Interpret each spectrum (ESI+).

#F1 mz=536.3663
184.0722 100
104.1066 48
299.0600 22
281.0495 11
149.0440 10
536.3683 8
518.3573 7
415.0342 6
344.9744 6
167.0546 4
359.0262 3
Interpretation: Peaks explained: 518.3573 C27H53NO6P+, 184.0722 C5H15NO4P+, 104.1066 C5H14NO+. LPC 19:1, C27H54NO7P, [M+H]+; lysophosphatidylcholine by its class-specific fragments. Eluted at 21.9 min.

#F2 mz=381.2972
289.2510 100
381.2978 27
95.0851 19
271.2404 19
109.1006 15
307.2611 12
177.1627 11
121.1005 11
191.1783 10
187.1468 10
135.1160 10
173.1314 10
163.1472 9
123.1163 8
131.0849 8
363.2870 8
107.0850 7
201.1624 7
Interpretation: Main product ions: 289.2510 C20H33O+, 95.0851 C7H11+. C23H41O4+; most likely C23H40O4 as [M+H]+. No structure assigned. Class: Glycerolipids. Eluted at 22.7 min.

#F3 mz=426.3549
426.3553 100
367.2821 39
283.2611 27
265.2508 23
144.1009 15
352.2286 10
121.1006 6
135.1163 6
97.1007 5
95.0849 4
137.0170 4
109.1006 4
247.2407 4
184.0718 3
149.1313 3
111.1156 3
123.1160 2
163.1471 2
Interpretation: Fragment formulas: 367.2821 C22H39O4+, 283.2611 C18H35O2+. Composition C25H48NO4+; not identified further. Class: Fatty Acyls. Eluted at 22.8 min.

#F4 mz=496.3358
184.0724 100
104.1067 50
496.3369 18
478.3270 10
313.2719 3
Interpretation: Peaks explained: 478.3270 C24H49NO6P+, 184.0724 C5H15NO4P+, 104.1067 C5H14NO+. Fragments are those of a lysophosphatidylcholine. Mass fits LPC 16:0, C24H50NO7P, as [M+H]+. Eluted at 22.8 min.

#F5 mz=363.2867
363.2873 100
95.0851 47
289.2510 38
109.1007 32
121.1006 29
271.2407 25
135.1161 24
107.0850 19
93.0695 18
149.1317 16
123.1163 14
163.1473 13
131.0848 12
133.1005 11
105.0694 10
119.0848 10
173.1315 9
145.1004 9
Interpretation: Peaks explained: 289.2510 C20H33O+, 95.0851 C7H11+. Lipid MG 20:3 (C23H40O4, [M+H-H2O]+); chains and positions are not fixed. Eluted at 22.8 min.

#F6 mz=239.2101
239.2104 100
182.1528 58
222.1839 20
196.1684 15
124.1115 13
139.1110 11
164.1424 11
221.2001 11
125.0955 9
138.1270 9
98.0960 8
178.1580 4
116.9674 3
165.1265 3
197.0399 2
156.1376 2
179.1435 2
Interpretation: Main product ions: 222.1839 C14H24NO+, 196.1684 C12H22NO+, 182.1528 C11H20NO+. C14H27N2O+; most likely C14H26N2O as [M+H]+. No structure assigned. Eluted at 23.1 min.

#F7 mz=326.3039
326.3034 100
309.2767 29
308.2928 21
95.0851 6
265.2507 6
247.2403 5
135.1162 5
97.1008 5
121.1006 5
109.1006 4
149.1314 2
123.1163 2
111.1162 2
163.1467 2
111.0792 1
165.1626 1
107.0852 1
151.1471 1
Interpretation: Main product ions: 309.2767 C20H37O2+, 308.2928 C20H38NO+, 265.2507 C18H33O+, 247.2403 C18H31+, 135.1162 C10H15+, 95.0851 C7H11+. Composition C20H40NO2+; not identified further. Class: Organonitrogen compounds. Eluted at 23.1 min.

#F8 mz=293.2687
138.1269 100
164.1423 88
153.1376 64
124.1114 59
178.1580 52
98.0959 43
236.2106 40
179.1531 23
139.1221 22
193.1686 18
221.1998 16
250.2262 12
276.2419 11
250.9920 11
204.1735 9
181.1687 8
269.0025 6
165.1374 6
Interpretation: Peaks explained: 164.1423 C11H18N+, 153.1376 C9H17N2+, 138.1269 C9H16N+, 124.1114 C8H14N+. C17H33N4+; most likely C17H32N4 as [M+H]+. No structure assigned. Eluted at 23.2 min.

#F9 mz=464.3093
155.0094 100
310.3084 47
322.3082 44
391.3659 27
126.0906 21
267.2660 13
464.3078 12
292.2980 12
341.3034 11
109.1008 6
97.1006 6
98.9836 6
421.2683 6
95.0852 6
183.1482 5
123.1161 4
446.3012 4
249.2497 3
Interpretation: Composition C23H47NO6P+; not identified further. Class: Glycerophospholipids. Eluted at 23.8 min.

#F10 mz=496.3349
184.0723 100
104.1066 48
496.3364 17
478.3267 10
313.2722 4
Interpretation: Main product ions: 478.3267 C24H49NO6P+, 184.0723 C5H15NO4P+, 104.1066 C5H14NO+. Level 3: LPC 16:0 | C24H50NO7P | [M+H]+. Eluted at 23.9 min.

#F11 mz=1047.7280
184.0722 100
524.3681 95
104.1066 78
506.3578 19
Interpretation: Fragments: 184.0722 C5H15NO4P+, 104.1066 C5H14NO+. Composition C52H109N2O14P2+; not identified further. Class: Glycerophospholipids. Eluted at 24.3 min.

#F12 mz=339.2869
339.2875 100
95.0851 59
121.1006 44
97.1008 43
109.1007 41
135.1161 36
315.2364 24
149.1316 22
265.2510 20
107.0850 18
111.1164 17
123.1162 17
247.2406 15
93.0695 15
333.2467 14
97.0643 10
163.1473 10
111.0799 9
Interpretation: Peaks explained: 121.1006 C9H13+, 95.0851 C7H11+. Composition C21H39O3+; not identified further. Eluted at 24.3 min.

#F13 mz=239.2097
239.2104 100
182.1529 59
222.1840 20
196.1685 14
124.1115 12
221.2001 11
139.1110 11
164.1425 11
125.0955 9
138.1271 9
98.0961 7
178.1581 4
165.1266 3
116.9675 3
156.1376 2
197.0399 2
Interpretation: Assigned ions: 222.1840 C14H24NO+, 196.1685 C12H22NO+, 182.1529 C11H20NO+, 124.1115 C8H14N+. C14H27N2O+; most likely C14H26N2O as [M+H]+. No structure assigned. Eluted at 24.6 min.

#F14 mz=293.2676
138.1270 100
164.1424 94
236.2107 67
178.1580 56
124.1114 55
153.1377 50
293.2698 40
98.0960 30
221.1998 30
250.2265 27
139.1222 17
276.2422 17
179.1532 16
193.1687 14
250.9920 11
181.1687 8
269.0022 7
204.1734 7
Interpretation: Main product ions: 164.1424 C11H18N+, 138.1270 C9H16N+. C17H33N4+; most likely C17H32N4 as [M+H]+. No structure assigned. Eluted at 24.7 min.

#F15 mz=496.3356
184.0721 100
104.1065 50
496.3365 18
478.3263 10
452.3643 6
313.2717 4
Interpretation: Peaks explained: 478.3263 C24H49NO6P+, 184.0721 C5H15NO4P+, 104.1065 C5H14NO+. Lipid: LPC 16:0 (C24H50NO7P, [M+H]+). Eluted at 24.9 min.

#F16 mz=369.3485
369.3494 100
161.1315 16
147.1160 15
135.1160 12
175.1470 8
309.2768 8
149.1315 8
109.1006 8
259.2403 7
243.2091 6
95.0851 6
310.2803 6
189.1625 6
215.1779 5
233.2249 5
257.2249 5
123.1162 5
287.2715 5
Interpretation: Fragment formulas: 175.1470 C13H19+, 161.1315 C12H17+, 149.1315 C11H17+, 147.1160 C11H15+, 135.1160 C10H15+, 109.1006 C8H13+. Composition C27H45+; not identified further. Class: Steroids and steroid derivatives. Eluted at 25.0 min.

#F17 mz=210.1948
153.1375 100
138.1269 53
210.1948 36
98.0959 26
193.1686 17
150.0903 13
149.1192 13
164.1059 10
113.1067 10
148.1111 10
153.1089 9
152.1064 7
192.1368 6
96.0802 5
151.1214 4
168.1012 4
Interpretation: Peaks explained: 193.1686 C12H21N2+, 153.1375 C9H17N2+, 138.1269 C9H16N+, 113.1067 C6H13N2+, 98.0959 C6H12N+, 96.0802 C6H10N+. C12H24N3+; most likely C12H23N3 as [M+H]+. No structure assigned. Eluted at 25.1 min.

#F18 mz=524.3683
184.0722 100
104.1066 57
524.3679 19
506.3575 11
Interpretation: Fragment formulas: 184.0722 C5H15NO4P+, 104.1066 C5H14NO+. LPC 18:0, C26H54NO7P, [M+H]+; lysophosphatidylcholine by its class-specific fragments. Eluted at 25.4 min.

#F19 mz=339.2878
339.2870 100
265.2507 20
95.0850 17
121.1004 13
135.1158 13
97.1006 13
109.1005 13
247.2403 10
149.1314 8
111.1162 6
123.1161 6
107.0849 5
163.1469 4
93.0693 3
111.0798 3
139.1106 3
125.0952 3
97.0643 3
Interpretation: Main product ions: 265.2507 C18H33O+, 135.1158 C10H15+, 121.1004 C9H13+, 109.1005 C8H13+, 97.1006 C7H13+, 95.0850 C7H11+. Composition C21H39O3+; not identified further. Eluted at 25.4 min.

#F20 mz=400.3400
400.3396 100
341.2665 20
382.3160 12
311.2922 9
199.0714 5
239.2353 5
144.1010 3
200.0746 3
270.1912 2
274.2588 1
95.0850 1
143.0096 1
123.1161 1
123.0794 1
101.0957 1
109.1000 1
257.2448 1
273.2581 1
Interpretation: Main product ions: 341.2665 C20H37O4+, 311.2922 C20H39O2+, 239.2353 C16H31O+. Composition C23H46NO4+; not identified further. Eluted at 25.6 min.

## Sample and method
Organism: Mus musculus
Method: LC-MS/MS lipidomics, HSS T3 column, Velos Orbitrap, positive mode
Strain: C57BL/6J
Material: lung
Data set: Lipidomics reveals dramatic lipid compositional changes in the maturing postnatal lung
